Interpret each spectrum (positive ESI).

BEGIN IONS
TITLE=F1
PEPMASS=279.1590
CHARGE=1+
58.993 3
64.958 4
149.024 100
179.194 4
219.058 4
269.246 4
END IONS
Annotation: Likely formula C16H22O4 ([M+H]+, ion C16H23O4+). Class: Benzene and substituted derivatives. (p = 0.96). Retention time: 1.6 min.
Candidates for C16H22O4 [M+H]+, with the chance of each: Dibutyl phthalate, CCCCOC(=O)c1ccccc1C(=O)OCCCC: 30% | Diisobutyl phthalate, CC(C)COC(=O)c1ccccc1C(=O)OCC(C)C: 7% | Octyl hydrogen phthalate, CCCCCCCCOC(=O)c1ccccc1C(=O)O: 6% | none of these: 57%

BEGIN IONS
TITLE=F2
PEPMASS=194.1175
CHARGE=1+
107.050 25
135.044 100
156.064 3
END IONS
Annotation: The ion is C11H16NO2+. (p = 0.99). Retention time: 4.1 min.

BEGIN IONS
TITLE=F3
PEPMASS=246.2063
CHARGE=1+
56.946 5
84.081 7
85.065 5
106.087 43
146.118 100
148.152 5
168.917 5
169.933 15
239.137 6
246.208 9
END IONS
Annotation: Likely formula C13H27NO3 ([M+H]+, ion C13H28NO3+). (p = 0.97). Retention time: 4.2 min.
Candidates for C13H27NO3 [M+H]+, with the chance of each: CC1(C)CC(O)CC(C)(C)N1CCOCCO (in silico): 17% | CC(C)(O)CON1C(C)(C)CC(O)CC1(C)C: 9% | none of these: 74%

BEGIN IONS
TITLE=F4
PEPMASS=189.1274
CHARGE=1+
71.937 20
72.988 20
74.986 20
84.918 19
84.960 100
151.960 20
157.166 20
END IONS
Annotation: Not annotated. Retention time: 4.8 min.

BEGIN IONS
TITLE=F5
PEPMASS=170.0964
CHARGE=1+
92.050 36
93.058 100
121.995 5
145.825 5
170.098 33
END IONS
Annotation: The ion is C12H12N+. Class: Benzene and substituted derivatives. (p = 1.00). Retention time: 5.3 min.

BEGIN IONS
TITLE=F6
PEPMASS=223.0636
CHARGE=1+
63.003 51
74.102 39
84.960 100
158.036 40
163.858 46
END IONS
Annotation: No confident match or formula. Retention time: 6.2 min.

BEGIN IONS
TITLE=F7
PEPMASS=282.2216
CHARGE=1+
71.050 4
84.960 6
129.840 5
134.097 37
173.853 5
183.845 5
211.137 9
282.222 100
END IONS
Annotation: The ion is C20H28N+. (p = 0.99). Retention time: 8.4 min.

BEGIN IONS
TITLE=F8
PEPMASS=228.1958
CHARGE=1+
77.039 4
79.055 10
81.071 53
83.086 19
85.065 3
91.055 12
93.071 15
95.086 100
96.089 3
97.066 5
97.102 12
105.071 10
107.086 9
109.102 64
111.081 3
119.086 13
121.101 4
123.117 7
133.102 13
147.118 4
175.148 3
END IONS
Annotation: The ion is C13H26NO2+. (p = 1.00). Retention time: 9.3 min.

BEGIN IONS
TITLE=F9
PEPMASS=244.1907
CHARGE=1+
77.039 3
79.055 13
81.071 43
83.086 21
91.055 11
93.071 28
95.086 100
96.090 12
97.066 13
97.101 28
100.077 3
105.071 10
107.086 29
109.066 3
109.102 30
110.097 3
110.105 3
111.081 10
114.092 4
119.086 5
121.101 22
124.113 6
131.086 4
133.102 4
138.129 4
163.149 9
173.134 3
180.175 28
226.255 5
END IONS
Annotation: Likely formula C13H25NO3 ([M+H]+, ion C13H26NO3+). Class: Fatty Acyls. (p = 0.99). Retention time: 9.3 min.
Candidates for C13H25NO3 [M+H]+, with the chance of each: 13-amino-13-oxotridecanoic acid, NC(=O)CCCCCCCCCCCC(=O)O (in silico): 13% | none of these: 87%

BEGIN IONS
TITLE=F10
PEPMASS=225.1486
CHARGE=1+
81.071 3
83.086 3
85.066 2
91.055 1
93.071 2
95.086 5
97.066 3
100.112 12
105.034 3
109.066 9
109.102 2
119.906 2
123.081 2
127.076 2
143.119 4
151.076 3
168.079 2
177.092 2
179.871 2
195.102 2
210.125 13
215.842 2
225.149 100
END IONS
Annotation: Likely formula C13H20O3 ([M+H]+, ion C13H21O3+). (p = 0.93). Retention time: 9.5 min.

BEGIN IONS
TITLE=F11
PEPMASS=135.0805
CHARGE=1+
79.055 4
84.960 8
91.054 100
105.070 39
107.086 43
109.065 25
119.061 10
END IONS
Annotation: The ion is C9H11O+. (p = 1.00). Retention time: 9.7 min.

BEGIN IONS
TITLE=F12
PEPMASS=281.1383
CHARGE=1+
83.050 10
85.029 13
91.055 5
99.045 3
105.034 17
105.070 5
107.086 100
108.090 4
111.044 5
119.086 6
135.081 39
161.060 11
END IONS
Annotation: The ion is C15H21O5+. (p = 1.00). Retention time: 9.7 min.

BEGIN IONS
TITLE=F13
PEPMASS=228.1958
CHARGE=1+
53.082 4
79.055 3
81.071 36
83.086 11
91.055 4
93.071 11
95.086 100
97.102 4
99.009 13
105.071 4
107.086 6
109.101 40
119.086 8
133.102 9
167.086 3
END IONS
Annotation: The ion is C13H26NO2+. (p = 1.00). Retention time: 9.8 min.

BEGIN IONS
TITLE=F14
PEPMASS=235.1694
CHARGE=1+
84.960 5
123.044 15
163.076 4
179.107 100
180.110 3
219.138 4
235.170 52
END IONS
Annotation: Assigned ions: 179.107 C11H15O2+, 163.076 C10H11O2+, 123.044 C7H7O2+. 3,5-Ditert-butyl-4-hydroxybenzaldehyde, CC(C)(C)c1cc(C=O)cc(C(C)(C)C)c1O; C15H22O2, [M+H]+. No standard was run. (p = 0.91). Retention time: 10.1 min.
Candidates for C15H22O2 [M+H]+, with the chance of each: 3,5-Ditert-butyl-4-hydroxybenzaldehyde, CC(C)(C)c1cc(C=O)cc(C(C)(C)C)c1O: 91% | 3,5-Di-tert-butylsalicylaldehyde, CC(C)(C)c1cc(C=O)c(O)c(C(C)(C)C)c1: 5% | none of these: 4%

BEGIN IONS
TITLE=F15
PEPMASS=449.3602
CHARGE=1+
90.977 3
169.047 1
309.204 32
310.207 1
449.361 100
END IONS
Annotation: Likely formula C26H50O4 ([M+Na]+, ion C26H50NaO4+). Class: Fatty Acyls. (p = 0.99). Retention time: 10.6 min.
Candidates for C26H50O4 [M+Na]+, with the chance of each: bis(8-methylnonyl) hexanedioate, CC(C)CCCCCCCOC(=O)CCCCC(=O)OCCCCCCCC(C)C: 24% | bis(2-propylheptyl) hexanedioate, CCCCCC(CCC)COC(=O)CCCCC(=O)OCC(CCC)CCCCC: 13% | bis(2-ethyloctyl) hexanedioate, CCCCCCC(CC)COC(=O)CCCCC(=O)OCC(CC)CCCCCC: 5% | bis(5-methyl-2-propan-2-ylhexyl) hexanedioate, CC(C)CCC(COC(=O)CCCCC(=O)OCC(CCC(C)C)C(C)C)C(C)C: 4% | none of these: 54%

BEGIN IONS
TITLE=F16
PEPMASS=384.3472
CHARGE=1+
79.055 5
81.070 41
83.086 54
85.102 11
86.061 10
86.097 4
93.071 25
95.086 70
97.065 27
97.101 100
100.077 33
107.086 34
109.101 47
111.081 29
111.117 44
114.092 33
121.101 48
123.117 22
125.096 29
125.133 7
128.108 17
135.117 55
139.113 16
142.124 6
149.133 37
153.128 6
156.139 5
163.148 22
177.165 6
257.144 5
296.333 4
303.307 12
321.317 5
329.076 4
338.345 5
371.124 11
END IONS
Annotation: Peaks explained: 135.117 C10H15+, 97.101 C7H13+, 95.086 C7H11+, 83.086 C6H11+. Likely formula C23H45NO3 ([M+H]+, ion C23H46NO3+). Class: Fatty Acyls. (p = 0.97). Retention time: 10.7 min.
Candidates for C23H45NO3 [M+H]+, with the chance of each: 23-amino-23-oxotricosanoic acid, NC(=O)CCCCCCCCCCCCCCCCCCCCCC(=O)O: 13% | none of these: 87%

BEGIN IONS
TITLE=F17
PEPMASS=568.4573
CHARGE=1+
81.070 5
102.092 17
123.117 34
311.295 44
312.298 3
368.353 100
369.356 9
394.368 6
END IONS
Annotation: Fragments: 368.353 C23H46NO2+, 311.295 C20H39O2+, 123.117 C9H15+. The ion is C33H62NO6+. (p = 0.99). Retention time: 10.8 min.

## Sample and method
Instrument: Thermo Fusion
This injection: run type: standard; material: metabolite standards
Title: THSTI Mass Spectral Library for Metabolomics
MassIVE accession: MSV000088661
